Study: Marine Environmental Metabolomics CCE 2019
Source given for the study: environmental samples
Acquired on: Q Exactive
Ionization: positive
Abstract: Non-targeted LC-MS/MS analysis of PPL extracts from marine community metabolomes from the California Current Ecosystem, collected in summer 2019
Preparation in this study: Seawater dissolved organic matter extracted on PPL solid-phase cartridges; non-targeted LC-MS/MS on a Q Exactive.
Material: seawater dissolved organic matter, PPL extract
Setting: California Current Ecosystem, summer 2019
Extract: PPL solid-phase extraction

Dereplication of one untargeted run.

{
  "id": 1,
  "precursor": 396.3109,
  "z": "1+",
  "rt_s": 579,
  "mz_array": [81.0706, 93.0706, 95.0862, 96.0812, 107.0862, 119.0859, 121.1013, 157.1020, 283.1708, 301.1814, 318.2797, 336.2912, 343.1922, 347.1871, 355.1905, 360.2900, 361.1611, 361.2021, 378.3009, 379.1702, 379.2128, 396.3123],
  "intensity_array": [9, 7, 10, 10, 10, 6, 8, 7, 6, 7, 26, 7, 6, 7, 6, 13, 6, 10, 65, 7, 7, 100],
  "ann": ["C6H9+", "C7H9+", "C7H11+", "C6H10N+", "C8H11+", "C9H11+", "C9H13+", "", "", "", "C21H36NO+ loss of C2H6O3", "C21H38NO2+ loss of C2H4O2", "", "", "", "C23H38NO2+ loss of 2 H2O", "", "", "C23H40NO3+ loss of H2O", "", "", "precursor"]
}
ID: Ion formula C23H42NO4+; adduct and structure open. Confidence 1.00.

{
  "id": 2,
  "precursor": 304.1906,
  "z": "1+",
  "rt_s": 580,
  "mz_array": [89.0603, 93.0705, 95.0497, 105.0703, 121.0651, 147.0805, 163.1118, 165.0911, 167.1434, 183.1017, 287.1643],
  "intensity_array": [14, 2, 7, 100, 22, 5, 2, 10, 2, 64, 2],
  "ann": ["", "", "C6H7O+", "C8H9+ loss of C10H17NO3", "C8H9O+ loss of C10H17NO2", "C10H11O+ loss of C8H15NO2", "", "C10H13O2+ loss of C8H13NO", "", "C10H15O3+ loss of C8H11N", ""]
}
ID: Ion formula C18H26NO3+; adduct and structure open. Likely class: Benzene and substituted derivatives. Confidence 1.00.

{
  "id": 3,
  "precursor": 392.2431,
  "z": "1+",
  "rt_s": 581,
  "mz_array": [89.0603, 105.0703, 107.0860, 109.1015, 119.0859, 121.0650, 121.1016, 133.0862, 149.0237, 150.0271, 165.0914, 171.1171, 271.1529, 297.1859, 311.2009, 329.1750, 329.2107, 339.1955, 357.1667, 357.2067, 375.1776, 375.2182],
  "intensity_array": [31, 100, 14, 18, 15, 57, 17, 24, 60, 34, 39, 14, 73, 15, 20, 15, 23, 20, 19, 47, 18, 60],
  "ann": ["", "C8H9+", "C8H11+", "C8H13+", "C9H11+", "C8H9O+", "C9H13+", "", "C8H5O3+", "", "C10H13O2+", "C13H15+", "", "C20H25O2+ loss of C2H9NO3", "C21H27O2+ loss of CH7NO3", "C20H25O4+ loss of C2H9NO", "", "C22H27O3+ loss of 2 H2O + NH3", "", "C22H29O4+ loss of H2O + NH3", "", "C22H31O5+ loss of NH3"]
}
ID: Ion C22H34NO5+, likely [M+NH4]+ of C22H30O5; structure open. Confidence 0.97.

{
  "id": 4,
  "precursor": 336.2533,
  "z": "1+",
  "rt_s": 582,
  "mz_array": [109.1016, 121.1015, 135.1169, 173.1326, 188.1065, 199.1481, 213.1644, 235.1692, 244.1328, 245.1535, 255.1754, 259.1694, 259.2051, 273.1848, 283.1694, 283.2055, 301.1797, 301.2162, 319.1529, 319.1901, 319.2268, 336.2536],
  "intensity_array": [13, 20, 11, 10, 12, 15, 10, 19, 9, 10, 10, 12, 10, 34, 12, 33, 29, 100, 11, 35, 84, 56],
  "ann": ["C8H13+", "C9H13+", "C10H15+", "C13H17+ loss of C7H17NO3", "", "", "", "C15H23O2+ loss of C5H11NO", "", "", "C18H23O+ loss of C2H11NO2", "C17H23O2+ loss of C3H11NO", "", "", "", "C20H27O+ loss of 2 H2O + NH3", "", "C20H29O2+ loss of H2O + NH3", "", "", "C20H31O3+ loss of NH3", "precursor"]
}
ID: Ion C20H34NO3+, likely [M+NH4]+ of C20H30O3; structure open. Confidence 0.98.

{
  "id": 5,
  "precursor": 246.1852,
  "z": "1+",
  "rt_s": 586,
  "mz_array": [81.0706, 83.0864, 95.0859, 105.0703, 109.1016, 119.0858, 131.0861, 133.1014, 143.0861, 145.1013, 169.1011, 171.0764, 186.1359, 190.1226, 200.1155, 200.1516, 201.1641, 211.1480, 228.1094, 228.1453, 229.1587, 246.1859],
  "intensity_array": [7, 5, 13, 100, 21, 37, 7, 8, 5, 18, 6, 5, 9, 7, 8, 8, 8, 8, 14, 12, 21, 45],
  "ann": ["C6H9+ loss of C10H15NO", "C6H11+ loss of C10H13NO", "C7H11+ loss of C9H13NO", "C8H9+ loss of C8H15NO", "C8H13+ loss of C8H11NO", "C9H11+ loss of C7H13NO", "C10H11+ loss of C6H13NO", "", "C11H11+ loss of C5H13NO", "", "C13H13+ loss of C3H11NO", "", "", "C12H16NO+ loss of C4H8", "", "", "C15H21+ loss of CH3NO", "C16H19+ loss of H2O + NH3", "", "", "C16H21O+ loss of NH3", "precursor"]
}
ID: Ion formula C16H24NO+; adduct and structure open. Confidence 1.00.

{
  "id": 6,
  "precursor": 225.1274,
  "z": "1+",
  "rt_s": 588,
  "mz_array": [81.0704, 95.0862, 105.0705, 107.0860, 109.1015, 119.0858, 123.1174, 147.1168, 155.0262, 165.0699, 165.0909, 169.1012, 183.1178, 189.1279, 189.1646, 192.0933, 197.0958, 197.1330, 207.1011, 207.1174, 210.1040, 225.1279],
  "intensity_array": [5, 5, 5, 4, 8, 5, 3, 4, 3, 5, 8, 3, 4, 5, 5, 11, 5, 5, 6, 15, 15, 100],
  "ann": ["C6H9+ loss of C10H8O", "C7H11+ loss of C9H6O", "C8H9+ loss of C8H8O", "C8H11+ loss of C8H6O", "C8H13+ loss of C8H4O", "C9H11+ loss of C7H6O", "", "", "", "C13H9+ loss of C3H8O", "", "C13H13+ loss of C3H4O", "C14H15+ loss of C2H2O", "", "", "C15H12+•", "C14H13O+ loss of C2H4", "C15H17+ loss of CO", "", "C16H15+ loss of H2O", "C15H14O+•", "precursor"]
}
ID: Ion formula C16H17O+; adduct and structure open. Confidence 0.98.

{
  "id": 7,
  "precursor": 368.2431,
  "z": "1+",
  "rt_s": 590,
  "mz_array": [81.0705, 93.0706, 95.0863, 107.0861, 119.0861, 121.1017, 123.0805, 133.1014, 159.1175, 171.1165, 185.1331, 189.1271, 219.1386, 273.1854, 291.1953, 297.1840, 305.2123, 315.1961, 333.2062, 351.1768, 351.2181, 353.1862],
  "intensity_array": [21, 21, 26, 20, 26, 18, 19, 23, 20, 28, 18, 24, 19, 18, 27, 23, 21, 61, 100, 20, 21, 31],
  "ann": ["C6H9+", "C7H9+", "C7H11+", "C8H11+", "C9H11+", "C9H13+", "C8H11O+", "", "C12H15+", "C13H15+ loss of C7H19NO5", "C14H17+ loss of C6H17NO5", "", "C14H19O2+ loss of C6H15NO3", "C18H25O2+ loss of C2H9NO3", "", "", "C19H29O3+ loss of CH5NO2", "C20H27O3+ loss of 2 H2O + NH3", "C20H29O4+ loss of H2O + NH3", "", "C20H31O5+ loss of NH3", ""]
}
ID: Ion C20H34NO5+, likely [M+NH4]+ of C20H30O5; structure open. Confidence 0.96.

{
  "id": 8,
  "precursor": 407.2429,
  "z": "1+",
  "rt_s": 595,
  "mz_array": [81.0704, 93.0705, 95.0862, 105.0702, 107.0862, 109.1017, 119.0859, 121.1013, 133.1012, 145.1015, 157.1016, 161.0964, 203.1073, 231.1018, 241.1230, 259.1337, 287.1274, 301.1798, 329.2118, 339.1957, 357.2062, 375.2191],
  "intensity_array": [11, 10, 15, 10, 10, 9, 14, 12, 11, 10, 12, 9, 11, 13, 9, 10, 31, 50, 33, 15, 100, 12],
  "ann": ["C6H9+", "C7H9+", "C7H11+", "C8H9+", "C8H11+", "C8H13+", "C9H11+", "C9H13+", "", "", "", "C11H13O+", "C13H15O2+", "C14H15O3+ loss of C9H20O3", "", "C16H19O3+ loss of C7H16O3", "", "C19H25O3+ loss of C4H10O3", "C21H29O3+ loss of C2H6O3", "C22H27O3+ loss of CH8O3", "C22H29O4+ loss of CH6O2", "C22H31O5+ loss of CH4O"]
}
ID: Ion C23H35O6+, likely [M+H]+ of C23H34O6; structure open. Confidence 0.90.

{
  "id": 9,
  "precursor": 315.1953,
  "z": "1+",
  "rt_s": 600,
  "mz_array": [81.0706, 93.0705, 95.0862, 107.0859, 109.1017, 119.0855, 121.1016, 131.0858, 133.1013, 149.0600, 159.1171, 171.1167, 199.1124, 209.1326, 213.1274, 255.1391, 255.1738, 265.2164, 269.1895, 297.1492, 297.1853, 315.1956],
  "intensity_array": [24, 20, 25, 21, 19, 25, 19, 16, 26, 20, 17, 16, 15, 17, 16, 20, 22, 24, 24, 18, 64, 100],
  "ann": ["C6H9+", "C7H9+", "C7H11+", "C8H11+", "C8H13+", "C9H11+ loss of C11H16O3", "C9H13+ loss of C11H14O3", "C10H11+ loss of C10H16O3", "", "", "C12H15+ loss of C8H12O3", "C13H15+ loss of C7H12O3", "C14H15O+ loss of C6H12O2", "C16H17+ loss of C4H10O3", "C15H17O+ loss of C5H10O2", "C17H19O2+ loss of C3H8O", "", "", "", "", "C20H25O2+ loss of H2O", "precursor"]
}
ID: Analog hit: 7-hydroxy-10-(hydroxymethyl)-4,8,11,15-tetramethylbicyclo[11.2.0]pentadeca-4,8,14-trien-6-one | CC1=CC(=O)C(O)C(C)=CC(CO)C(C)CC2C=C(C)C2CC1 | [M+H-2H2O]+ | delta +31.9898 | +O2. 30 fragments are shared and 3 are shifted. Ion formula C20H27O3+. The formula is firmer than the structure.

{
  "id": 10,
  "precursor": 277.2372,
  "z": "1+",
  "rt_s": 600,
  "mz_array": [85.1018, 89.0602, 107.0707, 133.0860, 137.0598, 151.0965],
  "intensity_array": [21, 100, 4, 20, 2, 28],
  "ann": ["C6H13+ loss of C9H20O4", "", "", "", "", "C6H15O4+ loss of C9H18"]
}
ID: Ion formula C15H33O4+; adduct and structure open. Likely class: Organooxygen compounds. Confidence 1.00.

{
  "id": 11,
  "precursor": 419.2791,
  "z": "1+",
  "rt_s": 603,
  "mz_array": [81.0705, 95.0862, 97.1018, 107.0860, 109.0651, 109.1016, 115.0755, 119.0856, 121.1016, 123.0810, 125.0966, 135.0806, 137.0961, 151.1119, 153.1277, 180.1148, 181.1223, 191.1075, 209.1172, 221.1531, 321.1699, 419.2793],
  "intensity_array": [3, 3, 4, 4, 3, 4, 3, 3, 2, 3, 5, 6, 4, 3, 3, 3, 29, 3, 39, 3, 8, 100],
  "ann": ["C6H9+", "C7H11+", "C7H13+", "C8H11+", "C7H9O+", "C8H13+", "C6H11O2+", "C9H11+", "C9H13+", "C8H11O+", "C8H13O+", "C9H11O+", "C9H13O+", "C10H15O+", "C10H17O+", "", "C11H17O2+", "C12H15O2+", "C12H17O3+", "", "C18H25O5+ loss of C7H14", "precursor"]
}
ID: Ion formula C25H39O5+; adduct and structure open. Likely class: Prenol lipids. Confidence 1.00.

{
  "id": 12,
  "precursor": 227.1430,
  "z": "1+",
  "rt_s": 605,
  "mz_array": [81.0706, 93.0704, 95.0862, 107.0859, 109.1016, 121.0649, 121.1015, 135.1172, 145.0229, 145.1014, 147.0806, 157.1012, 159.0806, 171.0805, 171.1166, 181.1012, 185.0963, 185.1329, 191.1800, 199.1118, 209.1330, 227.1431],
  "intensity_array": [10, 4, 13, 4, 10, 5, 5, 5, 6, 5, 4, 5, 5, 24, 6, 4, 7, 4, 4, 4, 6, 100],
  "ann": ["C6H9+ loss of C10H10O", "C7H9+ loss of C9H10O", "C7H11+ loss of C9H8O", "C8H11+ loss of C8H8O", "C8H13+ loss of C8H6O", "C8H9O+ loss of C8H10", "C9H13+ loss of C7H6O", "C10H15+ loss of C6H4O", "", "", "C10H11O+ loss of C6H8", "", "C11H11O+ loss of C5H8", "C12H11O+ loss of C4H8", "C13H15+ loss of C3H4O", "C14H13+ loss of C2H6O", "C13H13O+ loss of C3H6", "C14H17+ loss of C2H2O", "", "C14H15O+ loss of C2H4", "C16H17+ loss of H2O", "precursor"]
}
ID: Ion formula C16H19O+; adduct and structure open. Confidence 1.00.

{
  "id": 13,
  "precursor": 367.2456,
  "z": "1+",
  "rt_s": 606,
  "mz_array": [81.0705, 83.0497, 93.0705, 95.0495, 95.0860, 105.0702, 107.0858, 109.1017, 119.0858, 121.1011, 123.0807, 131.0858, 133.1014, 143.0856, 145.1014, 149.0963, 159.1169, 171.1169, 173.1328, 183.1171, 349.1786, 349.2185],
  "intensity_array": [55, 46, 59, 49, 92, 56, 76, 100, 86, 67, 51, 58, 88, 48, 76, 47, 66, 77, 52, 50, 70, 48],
  "ann": ["C6H9+", "C5H7O+", "C7H9+", "C6H7O+", "C7H11+", "C8H9+", "C8H11+", "C8H13+", "C9H11+", "C9H13+", "C8H11O+", "C10H11+", "", "C11H11+", "", "C10H13O+", "C12H15+", "C13H15+ loss of C6H21NaO5", "C13H17+ loss of C6H19NaO5", "C14H15+ loss of C5H21NaO5", "", ""]
}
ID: Ion formula C19H36NaO5+; adduct and structure open. This ion alone may not settle the call. Confidence 0.91.

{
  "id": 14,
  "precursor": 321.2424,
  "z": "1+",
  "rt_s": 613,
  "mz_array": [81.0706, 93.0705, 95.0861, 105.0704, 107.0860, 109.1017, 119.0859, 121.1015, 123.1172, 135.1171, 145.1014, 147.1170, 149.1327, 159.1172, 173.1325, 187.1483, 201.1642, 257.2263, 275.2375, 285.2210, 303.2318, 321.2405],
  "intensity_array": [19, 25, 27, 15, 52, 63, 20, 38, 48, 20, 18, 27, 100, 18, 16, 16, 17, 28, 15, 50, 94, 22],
  "ann": ["C6H9+", "C7H9+", "C7H11+", "C8H9+", "C8H11+", "C8H13+", "C9H11+", "C9H13+", "C9H15+ loss of C11H18O3", "C10H15+ loss of C10H18O3", "", "C11H15+ loss of C9H18O3", "C11H17+ loss of C9H16O3", "C12H15+ loss of C8H18O3", "C13H17+ loss of C7H16O3", "C14H19+ loss of C6H14O3", "C15H21+ loss of C5H12O3", "C19H29+ loss of CH2O2 + H2O", "C19H31O+ loss of CH2O2", "", "C20H31O2+ loss of H2O", "precursor"]
}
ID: Ion formula C20H33O3+; adduct and structure open. Confidence 1.00.

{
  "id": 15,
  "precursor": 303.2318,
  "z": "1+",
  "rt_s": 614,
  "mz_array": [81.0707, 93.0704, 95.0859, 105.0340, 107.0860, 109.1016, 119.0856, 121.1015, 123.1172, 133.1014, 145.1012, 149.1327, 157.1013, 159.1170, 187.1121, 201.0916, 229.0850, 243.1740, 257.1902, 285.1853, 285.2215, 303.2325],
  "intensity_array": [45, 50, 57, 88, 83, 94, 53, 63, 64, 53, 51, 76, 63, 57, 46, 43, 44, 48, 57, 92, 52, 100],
  "ann": ["C6H9+", "C7H9+", "C7H11+", "C7H5O+ loss of C13H26O", "C8H11+ loss of C12H20O2", "C8H13+ loss of C12H18O2", "C9H11+ loss of C11H20O2", "C9H13+ loss of C11H18O2", "C9H15+ loss of C11H16O2", "", "", "C11H17+ loss of C9H14O2", "", "C12H15+ loss of C8H16O2", "C13H15O+ loss of C7H16O", "", "", "", "C18H25O+ loss of C2H6O", "", "C20H29O+ loss of H2O", "precursor"]
}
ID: Ion formula C20H31O2+; adduct and structure open. Confidence 1.00. May be an in-source fragment of 14.

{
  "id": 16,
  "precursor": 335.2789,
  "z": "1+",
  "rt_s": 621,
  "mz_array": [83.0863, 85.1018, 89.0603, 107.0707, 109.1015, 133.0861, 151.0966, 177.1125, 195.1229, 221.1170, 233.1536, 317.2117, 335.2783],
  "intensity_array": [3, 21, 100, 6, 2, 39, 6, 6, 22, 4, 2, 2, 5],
  "ann": ["", "C6H13+", "", "C4H11O3+", "", "", "C6H15O4+ loss of C12H24O", "", "C8H19O5+ loss of C10H20", "", "", "", "precursor"]
}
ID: Ion C18H39O5+, likely [M+H]+ of C18H38O5; structure open. Likely class: Organooxygen compounds. Confidence 0.99.
Chance of each structure for C18H38O5 [M+H]+: 2-[2-[2-(2-decoxyethoxy)ethoxy]ethoxy]ethanol, CCCCCCCCCCOCCOCCOCCOCCO (30%); 2-[2-[2-[2-(3-methylnonoxy)ethoxy]ethoxy]ethoxy]ethanol, CCCCCCC(C)CCOCCOCCOCCOCCO (7%); 2-[2-[2-[2-(8-methylnonoxy)ethoxy]ethoxy]ethoxy]ethanol, CC(C)CCCCCCCOCCOCCOCCOCCO (6%); 2-[2-[2-[2-(7-methylnonoxy)ethoxy]ethoxy]ethoxy]ethanol, CCC(C)CCCCCCOCCOCCOCCOCCO (3%); not listed (54%)

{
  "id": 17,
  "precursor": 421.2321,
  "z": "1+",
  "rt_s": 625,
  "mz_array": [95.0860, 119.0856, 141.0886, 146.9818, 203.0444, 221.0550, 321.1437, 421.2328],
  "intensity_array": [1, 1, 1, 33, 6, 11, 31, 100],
  "ann": ["", "", "C6H14NaO2+", "C2H5NaO4P+", "C6H13NaO4P+", "C6H15NaO5P+", "C12H27NaO6P+ loss of C6H12O", "precursor"]
}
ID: Ion C18H39NaO7P+, likely [M+Na]+ of C18H39O7P; structure open. Likely class: Organic phosphoric acids and derivatives. Confidence 1.00.
Chance of each structure for C18H39O7P [M+Na]+: Tri(butoxyethyl)phosphate, CCCCOCCOP(=O)(OCCOCCCC)OCCOCCCC (17%); not listed (83%)

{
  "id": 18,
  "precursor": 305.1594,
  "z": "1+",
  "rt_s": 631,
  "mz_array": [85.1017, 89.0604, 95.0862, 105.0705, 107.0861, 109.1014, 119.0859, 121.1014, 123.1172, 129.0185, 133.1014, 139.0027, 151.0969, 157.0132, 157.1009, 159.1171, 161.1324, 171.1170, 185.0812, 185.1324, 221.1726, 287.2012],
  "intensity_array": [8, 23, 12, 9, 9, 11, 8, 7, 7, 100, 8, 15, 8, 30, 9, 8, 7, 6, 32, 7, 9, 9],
  "ann": ["C6H13+", "C4H9O2+", "C7H11+", "C8H9+", "C8H11+ loss of C6H14O7", "C8H13+ loss of C6H12O7", "C9H11+ loss of C5H14O7", "C9H13+ loss of C5H12O7", "C9H15+ loss of C5H10O7", "C5H5O4+ loss of C9H20O3", "", "", "C6H15O4+ loss of C8H10O3", "C6H5O5+ loss of C8H20O2", "", "C12H15+ loss of C2H10O7", "C12H17+ loss of C2H8O7", "C13H15+ loss of CH10O7", "C9H13O4+ loss of C5H12O3", "", "", ""]
}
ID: Ion C14H25O7+, likely [M+H]+ of C14H24O7; structure open. Likely class: Carboxylic acids and derivatives. Confidence 0.99.

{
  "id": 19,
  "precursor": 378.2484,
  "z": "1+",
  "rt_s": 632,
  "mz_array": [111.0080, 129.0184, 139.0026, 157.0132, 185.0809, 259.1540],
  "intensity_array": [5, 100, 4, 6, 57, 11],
  "ann": ["C5H3O3+", "C5H5O4+", "", "C6H5O5+", "C9H13O4+ loss of C9H23NO3", "C13H23O5+ loss of C5H13NO2"]
}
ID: [M+NH4]+, C18H32O7, CCCCOC(=O)CC(O)(CC(=O)OCCCC)C(=O)OCCCC, Tributyl citrate [level 2]

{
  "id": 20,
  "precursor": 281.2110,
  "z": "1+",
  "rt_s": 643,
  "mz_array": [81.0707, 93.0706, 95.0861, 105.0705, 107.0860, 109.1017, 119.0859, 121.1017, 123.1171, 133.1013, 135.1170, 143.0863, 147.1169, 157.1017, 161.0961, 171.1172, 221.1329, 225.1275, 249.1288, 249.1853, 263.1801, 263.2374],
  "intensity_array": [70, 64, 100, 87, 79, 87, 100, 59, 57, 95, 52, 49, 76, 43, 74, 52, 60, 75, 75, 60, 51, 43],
  "ann": ["C6H9+", "C7H9+ loss of C10H20O3", "C7H11+ loss of C10H18O3", "C8H9+ loss of C9H20O3", "C8H11+ loss of C9H18O3", "C8H13+ loss of C9H16O3", "C9H11+ loss of C8H18O3", "C9H13+ loss of C8H16O3", "C9H15+ loss of C8H14O3", "", "C10H15+ loss of C7H14O3", "C11H11+ loss of C6H18O3", "C11H15+ loss of C6H14O3", "", "", "", "", "", "", "C16H25O2+ loss of CH4O", "", ""]
}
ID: Ion formula C17H29O3+; adduct and structure open. Confidence 1.00.

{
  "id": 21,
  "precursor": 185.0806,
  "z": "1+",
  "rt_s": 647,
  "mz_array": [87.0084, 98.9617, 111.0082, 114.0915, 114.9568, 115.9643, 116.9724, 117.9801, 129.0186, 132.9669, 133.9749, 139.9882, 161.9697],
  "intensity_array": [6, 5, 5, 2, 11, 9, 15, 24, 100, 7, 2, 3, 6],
  "ann": ["C3H3O3+ loss of C6H10O", "", "C5H3O3+ loss of C4H10O", "", "", "", "", "", "C5H5O4+ loss of C4H8", "", "", "", ""]
}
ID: Ion formula C9H13O4+; adduct and structure open. May be an in-source fragment. Confidence 0.96.

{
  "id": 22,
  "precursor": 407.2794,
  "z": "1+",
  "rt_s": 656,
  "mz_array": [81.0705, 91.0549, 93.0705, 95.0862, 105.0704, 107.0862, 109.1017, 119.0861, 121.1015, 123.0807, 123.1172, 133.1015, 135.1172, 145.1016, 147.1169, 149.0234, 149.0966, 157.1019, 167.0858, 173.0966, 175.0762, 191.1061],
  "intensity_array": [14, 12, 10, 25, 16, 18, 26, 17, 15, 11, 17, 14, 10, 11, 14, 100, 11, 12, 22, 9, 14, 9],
  "ann": ["C6H9+", "C7H7+", "C7H9+", "C7H11+", "C8H9+", "C8H11+", "C8H13+", "C9H11+", "C9H13+", "C8H11O+", "C9H15+", "", "C10H15+", "", "C11H15+", "C8H5O3+", "C10H13O+", "", "C13H11+", "", "C11H11O2+", ""]
}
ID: Ion formula C24H39O5+; adduct and structure open. Confidence 1.00.

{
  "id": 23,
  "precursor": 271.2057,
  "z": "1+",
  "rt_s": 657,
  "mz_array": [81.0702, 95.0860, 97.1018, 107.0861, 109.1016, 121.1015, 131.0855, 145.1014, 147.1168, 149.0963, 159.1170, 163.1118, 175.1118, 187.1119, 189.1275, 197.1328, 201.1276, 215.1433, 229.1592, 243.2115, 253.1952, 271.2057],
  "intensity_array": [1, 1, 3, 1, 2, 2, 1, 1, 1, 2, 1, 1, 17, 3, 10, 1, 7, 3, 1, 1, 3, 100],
  "ann": ["C6H9+ loss of C13H18O", "C7H11+ loss of C12H16O", "C7H13+ loss of C12H14O", "C8H11+ loss of C11H16O", "C8H13+ loss of C11H14O", "C9H13+ loss of C10H14O", "C10H11+ loss of C9H16O", "", "C11H15+ loss of C8H12O", "C10H13O+ loss of C9H14", "C12H15+ loss of C7H12O", "C11H15O+ loss of C8H12", "C12H15O+ loss of C7H12", "C13H15O+ loss of C6H12", "C13H17O+ loss of C6H10", "C15H17+ loss of C4H10O", "C14H17O+ loss of C5H10", "C15H19O+ loss of C4H8", "C16H21O+ loss of C3H6", "C18H27+ loss of CO", "C19H25+ loss of H2O", "precursor"]
}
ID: Ion formula C19H27O+; adduct and structure open. Confidence 1.00.

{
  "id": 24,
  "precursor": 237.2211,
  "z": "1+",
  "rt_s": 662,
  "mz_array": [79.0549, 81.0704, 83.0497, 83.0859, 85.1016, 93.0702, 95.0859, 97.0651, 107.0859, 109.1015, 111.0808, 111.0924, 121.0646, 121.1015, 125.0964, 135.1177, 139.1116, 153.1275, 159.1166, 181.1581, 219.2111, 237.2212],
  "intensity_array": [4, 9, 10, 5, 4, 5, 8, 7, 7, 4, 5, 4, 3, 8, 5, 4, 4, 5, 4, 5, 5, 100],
  "ann": ["C6H7+ loss of C10H22O", "C6H9+ loss of C10H20O", "C5H7O+ loss of C11H22", "C6H11+ loss of C10H18O", "C6H13+ loss of C10H16O", "C7H9+ loss of C9H20O", "C7H11+ loss of C9H18O", "C6H9O+ loss of C10H20", "C8H11+ loss of C8H18O", "C8H13+ loss of C8H16O", "C7H11O+ loss of C9H18", "", "", "C9H13+ loss of C7H16O", "C8H13O+ loss of C8H16", "C10H15+ loss of C6H14O", "C9H15O+ loss of C7H14", "C10H17O+ loss of C6H12", "", "", "C16H27+ loss of H2O", "precursor"]
}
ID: Ion formula C16H29O+; adduct and structure open. Confidence 0.99.

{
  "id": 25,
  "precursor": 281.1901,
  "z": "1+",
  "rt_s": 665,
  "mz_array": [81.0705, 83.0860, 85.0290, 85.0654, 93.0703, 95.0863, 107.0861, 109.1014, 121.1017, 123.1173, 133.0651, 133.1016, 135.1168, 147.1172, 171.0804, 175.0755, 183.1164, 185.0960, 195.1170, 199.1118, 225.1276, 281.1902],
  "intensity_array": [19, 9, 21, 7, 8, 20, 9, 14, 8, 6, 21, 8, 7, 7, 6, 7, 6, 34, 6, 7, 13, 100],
  "ann": ["C6H9+", "C6H11+ loss of C14H14O", "", "C5H9O+ loss of C15H16", "C7H9+ loss of C13H16O", "C7H11+ loss of C13H14O", "C8H11+ loss of C12H14O", "C8H13+ loss of C12H12O", "C9H13+ loss of C11H12O", "C9H15+ loss of C11H10O", "C9H9O+ loss of C11H16", "", "C10H15+ loss of C10H10O", "C11H15+ loss of C9H10O", "C12H11O+ loss of C8H14", "", "", "C13H13O+ loss of C7H12", "C15H15+ loss of C5H10O", "C14H15O+ loss of C6H10", "C16H17O+ loss of C4H8", "precursor"]
}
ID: Ion formula C20H25O+; adduct and structure open. Confidence 0.99.
